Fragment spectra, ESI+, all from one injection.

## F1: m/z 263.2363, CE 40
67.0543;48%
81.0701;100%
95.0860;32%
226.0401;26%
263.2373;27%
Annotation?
The ion is C18H31O+. RT = 16.2 min.
Peak formulas, by exact mass: 263.2373 = C18H31O+ (precursor); 95.0860 = C7H11+; 81.0701 = C6H9+; 67.0543 = C5H7+

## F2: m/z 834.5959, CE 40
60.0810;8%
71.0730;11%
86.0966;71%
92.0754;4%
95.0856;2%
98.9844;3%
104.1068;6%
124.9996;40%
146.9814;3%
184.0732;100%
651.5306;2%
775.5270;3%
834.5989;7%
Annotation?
Lipid PC 40:6 (C48H84NO8P, [M+H]+); chains and positions are not fixed. RT = 16.9 min.
Peak formulas, by exact mass: 834.5989 = C48H85NO8P+ (precursor); 184.0732 = C5H15NO4P+; 124.9996 = C2H6O4P+; 104.1068 = C5H14NO+; 86.0966 = C5H12N+; 60.0810 = C3H10N+

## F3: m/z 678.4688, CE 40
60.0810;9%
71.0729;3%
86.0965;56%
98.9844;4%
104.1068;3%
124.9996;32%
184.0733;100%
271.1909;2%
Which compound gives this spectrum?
The ion is C35H69NO9P+. Class: Glycerophospholipids. RT = 16.5 min.
Peak formulas, by exact mass: 184.0733 = C5H15NO4P+; 124.9996 = C2H6O4P+; 98.9844 = H4O4P+; 86.0965 = C5H12N+; 60.0810 = C3H10N+

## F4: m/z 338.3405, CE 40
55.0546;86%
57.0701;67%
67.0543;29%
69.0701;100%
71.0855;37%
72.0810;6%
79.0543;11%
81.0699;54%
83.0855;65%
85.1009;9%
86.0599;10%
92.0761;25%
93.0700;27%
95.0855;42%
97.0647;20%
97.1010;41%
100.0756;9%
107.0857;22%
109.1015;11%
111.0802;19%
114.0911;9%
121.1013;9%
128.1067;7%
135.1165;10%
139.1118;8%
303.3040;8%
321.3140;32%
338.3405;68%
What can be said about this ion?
Tentative: FA 22:1 amide (C22H43NO, [M+H]+). Double-bond position and branching are not determined. Belongs to fatty acid amide. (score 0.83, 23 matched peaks). RT = 16.9 min.
Peak formulas, by exact mass: 338.3405 = C22H44NO+ (precursor); 139.1118 = C9H15O+; 135.1165 = C10H15+; 128.1067 = C7H14NO+; 121.1013 = C9H13+; 114.0911 = C6H12NO+; 111.0802 = C7H11O+; 109.1015 = C8H13+; 107.0857 = C8H11+; 100.0756 = C5H10NO+; 97.1010 = C7H13+; 97.0647 = C6H9O+; 95.0855 = C7H11+; 93.0700 = C7H9+; 86.0599 = C4H8NO+; 85.1009 = C6H13+; 83.0855 = C6H11+; 81.0699 = C6H9+; 71.0855 = C5H11+; 69.0701 = C5H9+; 67.0543 = C5H7+; 57.0701 = C4H9+; 55.0546 = C4H7+

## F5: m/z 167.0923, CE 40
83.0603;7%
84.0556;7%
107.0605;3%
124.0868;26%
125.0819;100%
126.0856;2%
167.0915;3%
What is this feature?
The ion is C7H11N4O+. Class: Organonitrogen compounds. RT = 17.0 min.
Peak formulas, by exact mass: 167.0915 = C7H11N4O+ (precursor); 125.0819 = C5H9N4+ loss of C2H2O; 124.0868 = C6H10N3+ loss of HNCO; 84.0556 = C3H6N3+ loss of C4H5NO; 83.0603 = C4H7N2+ loss of C3H4N2O

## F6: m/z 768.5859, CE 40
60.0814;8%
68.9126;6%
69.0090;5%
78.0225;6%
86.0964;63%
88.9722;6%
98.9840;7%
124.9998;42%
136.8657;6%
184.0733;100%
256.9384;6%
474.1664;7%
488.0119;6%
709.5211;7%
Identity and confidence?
The ion is C44H83NO7P+. Class: Glycerophospholipids. RT = 16.2 min.
Peak formulas, by exact mass: 184.0733 = C5H15NO4P+; 124.9998 = C2H6O4P+; 98.9840 = H4O4P+; 86.0964 = C5H12N+; 60.0814 = C3H10N+

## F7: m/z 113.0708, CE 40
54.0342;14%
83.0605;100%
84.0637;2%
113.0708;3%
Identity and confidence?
The ion is C5H9N2O+. RT = 17.0 min.
Peak formulas, by exact mass: 113.0708 = C5H9N2O+ (precursor); 83.0605 = C4H7N2+ loss of CH2O; 54.0342 = C3H4N+ loss of C2H5NO

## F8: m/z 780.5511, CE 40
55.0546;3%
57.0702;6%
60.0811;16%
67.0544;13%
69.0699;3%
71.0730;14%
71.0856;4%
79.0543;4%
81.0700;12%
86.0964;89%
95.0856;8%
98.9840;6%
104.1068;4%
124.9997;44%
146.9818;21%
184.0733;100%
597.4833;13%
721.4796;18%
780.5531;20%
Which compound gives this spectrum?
The ion is C42H80NNaO8P+. Class: Glycerophospholipids. This ion alone may not settle the call. RT = 16.9 min.
Peak formulas, by exact mass: 780.5531 = C42H80NNaO8P+ (precursor); 721.4796 = C39H71NaO8P+ loss of C3H9N; 146.9818 = C2H5NaO4P+; 104.1068 = C5H14NO+; 95.0856 = C7H11+; 86.0964 = C5H12N+; 81.0700 = C6H9+; 71.0856 = C5H11+; 67.0544 = C5H7+; 60.0811 = C3H10N+; 57.0702 = C4H9+

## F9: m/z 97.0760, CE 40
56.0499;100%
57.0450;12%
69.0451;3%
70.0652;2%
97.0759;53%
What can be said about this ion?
The ion is C5H9N2+. Class: Azoles. RT = 17.0 min.
Peak formulas, by exact mass: 97.0759 = C5H9N2+ (precursor); 57.0450 = C2H5N2+ loss of C3H4; 56.0499 = C3H6N+ loss of C2H3N

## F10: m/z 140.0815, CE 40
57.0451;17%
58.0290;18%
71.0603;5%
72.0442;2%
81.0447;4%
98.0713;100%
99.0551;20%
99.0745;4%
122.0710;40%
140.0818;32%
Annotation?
Likely formula C6H9N3O ([M+H]+, ion C6H10N3O+). Class: Organonitrogen compounds. RT = 17.0 min.
Chance of each structure for C6H9N3O [M+H]+: N-(1-methylpyrazol-4-yl)acetamide, CC(=O)Nc1cnn(C)c1 (7%); N-(2-methyl-1H-imidazol-5-yl)acetamide, CC(=O)Nc1cnc(C)[nH]1 (6%); none of these (87%)
Peak formulas, by exact mass: 140.0818 = C6H10N3O+ (precursor); 122.0710 = C6H8N3+ loss of H2O; 99.0551 = C4H7N2O+ loss of C2H3N; 98.0713 = C4H8N3+ loss of C2H2O; 81.0447 = C4H5N2+ loss of C2H5NO; 71.0603 = C3H7N2+ loss of C3H3NO; 58.0290 = C2H4NO+ loss of C4H6N2; 57.0451 = C2H5N2+ loss of C4H5NO

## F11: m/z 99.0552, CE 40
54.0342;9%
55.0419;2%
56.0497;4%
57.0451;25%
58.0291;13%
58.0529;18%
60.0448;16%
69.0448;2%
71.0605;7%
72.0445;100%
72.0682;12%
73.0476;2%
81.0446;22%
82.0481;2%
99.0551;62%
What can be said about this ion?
The ion is C4H7N2O+. RT = 17.0 min.
Peak formulas, by exact mass: 99.0551 = C4H7N2O+ (precursor); 81.0446 = C4H5N2+ loss of H2O; 72.0445 = C3H6NO+ loss of HCN; 71.0605 = C3H7N2+ loss of CO; 60.0448 = C2H6NO+ loss of C2HN; 58.0291 = C2H4NO+ loss of C2H3N; 57.0451 = C2H5N2+ loss of C2H2O; 54.0342 = C3H4N+ loss of CH3NO

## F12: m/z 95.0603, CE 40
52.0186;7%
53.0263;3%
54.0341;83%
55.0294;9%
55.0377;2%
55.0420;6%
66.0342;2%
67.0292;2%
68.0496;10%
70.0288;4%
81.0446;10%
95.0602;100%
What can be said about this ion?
The ion is C5H7N2+. RT = 17.0 min.
Peak formulas, by exact mass: 95.0602 = C5H7N2+ (precursor); 81.0446 = C4H5N2+ loss of CH2; 68.0496 = C4H6N+ loss of HCN; 55.0294 = C2H3N2+ loss of C3H4; 54.0341 = C3H4N+ loss of C2H3N; 52.0186 = C3H2N+ loss of C2H5N

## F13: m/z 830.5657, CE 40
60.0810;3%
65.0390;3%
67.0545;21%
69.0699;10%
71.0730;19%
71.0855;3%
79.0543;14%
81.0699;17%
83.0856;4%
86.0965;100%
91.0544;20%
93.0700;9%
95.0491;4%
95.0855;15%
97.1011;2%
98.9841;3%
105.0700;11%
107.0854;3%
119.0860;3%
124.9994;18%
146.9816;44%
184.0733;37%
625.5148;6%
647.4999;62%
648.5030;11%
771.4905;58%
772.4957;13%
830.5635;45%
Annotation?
Likely formula C46H82NO8P ([M+Na]+, ion C46H82NNaO8P+). Class: Glycerophospholipids. RT = 16.2 min.
Peak formulas, by exact mass: 830.5635 = C46H82NNaO8P+ (precursor); 771.4905 = C43H73NaO8P+ loss of C3H9N; 146.9816 = C2H5NaO4P+; 105.0700 = C8H9+; 95.0855 = C7H11+; 93.0700 = C7H9+; 91.0544 = C7H7+; 86.0965 = C5H12N+; 83.0856 = C6H11+; 81.0699 = C6H9+; 79.0543 = C6H7+; 69.0699 = C5H9+; 67.0545 = C5H7+

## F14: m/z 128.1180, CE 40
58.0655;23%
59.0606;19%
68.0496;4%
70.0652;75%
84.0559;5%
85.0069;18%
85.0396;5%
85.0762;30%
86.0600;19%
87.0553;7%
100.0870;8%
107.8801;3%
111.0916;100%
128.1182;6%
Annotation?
Likely formula C6H13N3 ([M+H]+, ion C6H14N3+). RT = 16.3 min.
Chance of each structure for C6H13N3 [M+H]+: 2-(2-methyl-4,5-dihydroimidazol-1-yl)ethanamine, CC1=NCCN1CCN (23%); (2-methyl-1,4,5,6-tetrahydropyrimidin-6-yl)methanamine, CC1=NCCC(CN)N1 (6%); 2,6-dimethyl-1,4,5,6-tetrahydropyrimidin-4-amine, CC1=NC(N)CC(C)N1 (4%); none of these (67%)
Peak formulas, by exact mass: 128.1182 = C6H14N3+ (precursor); 111.0916 = C6H11N2+ loss of NH3; 100.0870 = C4H10N3+ loss of C2H4; 85.0762 = C4H9N2+ loss of C2H5N; 84.0559 = C3H6N3+ loss of C3H8; 70.0652 = C4H8N+ loss of C2H6N2; 59.0606 = C2H7N2+ loss of C4H7N; 58.0655 = C3H8N+ loss of C3H6N2

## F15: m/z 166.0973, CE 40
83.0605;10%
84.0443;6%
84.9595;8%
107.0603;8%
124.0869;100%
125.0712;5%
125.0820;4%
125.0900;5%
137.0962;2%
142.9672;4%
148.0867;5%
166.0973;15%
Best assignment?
Likely formula C8H11N3O ([M+H]+, ion C8H12N3O+). RT = 16.2 min.
Peak formulas, by exact mass: 166.0973 = C8H12N3O+ (precursor); 148.0867 = C8H10N3+ loss of H2O; 125.0712 = C6H9N2O+ loss of C2H3N; 124.0869 = C6H10N3+ loss of C2H2O; 107.0603 = C6H7N2+ loss of C2H5NO; 84.0443 = C4H6NO+ loss of C4H6N2; 83.0605 = C4H7N2+ loss of C4H5NO

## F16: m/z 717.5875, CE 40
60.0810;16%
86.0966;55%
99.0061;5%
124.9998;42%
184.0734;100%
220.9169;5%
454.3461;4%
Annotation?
Fragments are those of a sphingomyelin. Mass fits SM 35:1;O2, C40H81N2O6P, as [M+H]+. Only the total of carbons and double bonds is known. RT = 16.8 min.
Peak formulas, by exact mass: 184.0734 = C5H15NO4P+; 124.9998 = C2H6O4P+; 86.0966 = C5H12N+; 60.0810 = C3H10N+

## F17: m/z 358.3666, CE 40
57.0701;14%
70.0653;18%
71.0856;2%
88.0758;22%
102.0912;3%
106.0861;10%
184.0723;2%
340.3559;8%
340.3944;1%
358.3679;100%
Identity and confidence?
The ion is C22H48NO2+. RT = 16.7 min.
Peak formulas, by exact mass: 358.3679 = C22H48NO2+ (precursor); 71.0856 = C5H11+; 57.0701 = C4H9+

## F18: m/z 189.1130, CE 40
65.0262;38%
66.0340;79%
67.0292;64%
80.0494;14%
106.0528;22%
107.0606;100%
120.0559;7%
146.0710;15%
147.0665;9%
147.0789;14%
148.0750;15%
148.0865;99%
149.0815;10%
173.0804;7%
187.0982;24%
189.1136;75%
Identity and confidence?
The ion is C10H13N4+. RT = 17.0 min.
Peak formulas, by exact mass: 189.1136 = C10H13N4+ (precursor); 149.0815 = C7H9N4+ loss of C3H4; 148.0865 = C8H10N3+ loss of C2H3N; 148.0750 = C7H8N4+•; 147.0789 = C8H9N3+•; 147.0665 = C7H7N4+ loss of C3H6; 146.0710 = C8H8N3+ loss of C2H5N; 120.0559 = C6H6N3+ loss of C4H7N; 107.0606 = C6H7N2+ loss of C4H6N2; 106.0528 = C6H6N2+•; 80.0494 = C5H6N+; 67.0292 = C3H3N2+; 66.0340 = C4H4N+; 65.0262 = C4H3N+•

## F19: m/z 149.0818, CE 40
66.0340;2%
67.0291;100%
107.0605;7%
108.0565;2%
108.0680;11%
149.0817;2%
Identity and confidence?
The ion is C7H9N4+. RT = 17.0 min.
Peak formulas, by exact mass: 149.0817 = C7H9N4+ (precursor); 108.0680 = C6H8N2+•; 107.0605 = C6H7N2+ loss of CH2N2; 67.0291 = C3H3N2+ loss of C4H6N2

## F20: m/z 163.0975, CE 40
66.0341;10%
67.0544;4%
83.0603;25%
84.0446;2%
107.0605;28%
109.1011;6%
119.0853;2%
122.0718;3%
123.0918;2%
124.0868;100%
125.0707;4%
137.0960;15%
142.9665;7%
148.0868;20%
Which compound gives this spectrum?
The ion is C8H11N4+. RT = 16.3 min.
Peak formulas, by exact mass: 124.0868 = C6H10N3+ loss of C2HN; 107.0605 = C6H7N2+ loss of C2H4N2; 83.0603 = C4H7N2+ loss of C4H4N2; 66.0341 = C4H4N+ loss of C4H7N3

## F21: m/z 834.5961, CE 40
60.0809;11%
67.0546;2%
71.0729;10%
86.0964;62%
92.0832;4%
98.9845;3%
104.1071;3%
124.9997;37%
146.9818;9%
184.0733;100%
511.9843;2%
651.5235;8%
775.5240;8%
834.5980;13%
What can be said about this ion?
Lipid PC 40:6 (C48H84NO8P, [M+H]+); chains and positions are not fixed. RT = 16.3 min.
Peak formulas, by exact mass: 834.5980 = C48H85NO8P+ (precursor); 775.5240 = C45H76O8P+ loss of C3H9N; 184.0733 = C5H15NO4P+; 124.9997 = C2H6O4P+; 86.0964 = C5H12N+; 60.0809 = C3H10N+

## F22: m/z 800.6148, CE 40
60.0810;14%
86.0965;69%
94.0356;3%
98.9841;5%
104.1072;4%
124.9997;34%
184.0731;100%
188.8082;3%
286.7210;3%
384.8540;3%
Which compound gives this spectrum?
The ion is C45H87NO8P+. Class: Glycerophospholipids. RT = 16.7 min.
Peak formulas, by exact mass: 184.0731 = C5H15NO4P+; 124.9997 = C2H6O4P+; 98.9841 = H4O4P+; 86.0965 = C5H12N+; 60.0810 = C3H10N+

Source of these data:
Species: Canis lupus familiaris
Acquired on: Thermo Q Exactive Orbitrap
Sample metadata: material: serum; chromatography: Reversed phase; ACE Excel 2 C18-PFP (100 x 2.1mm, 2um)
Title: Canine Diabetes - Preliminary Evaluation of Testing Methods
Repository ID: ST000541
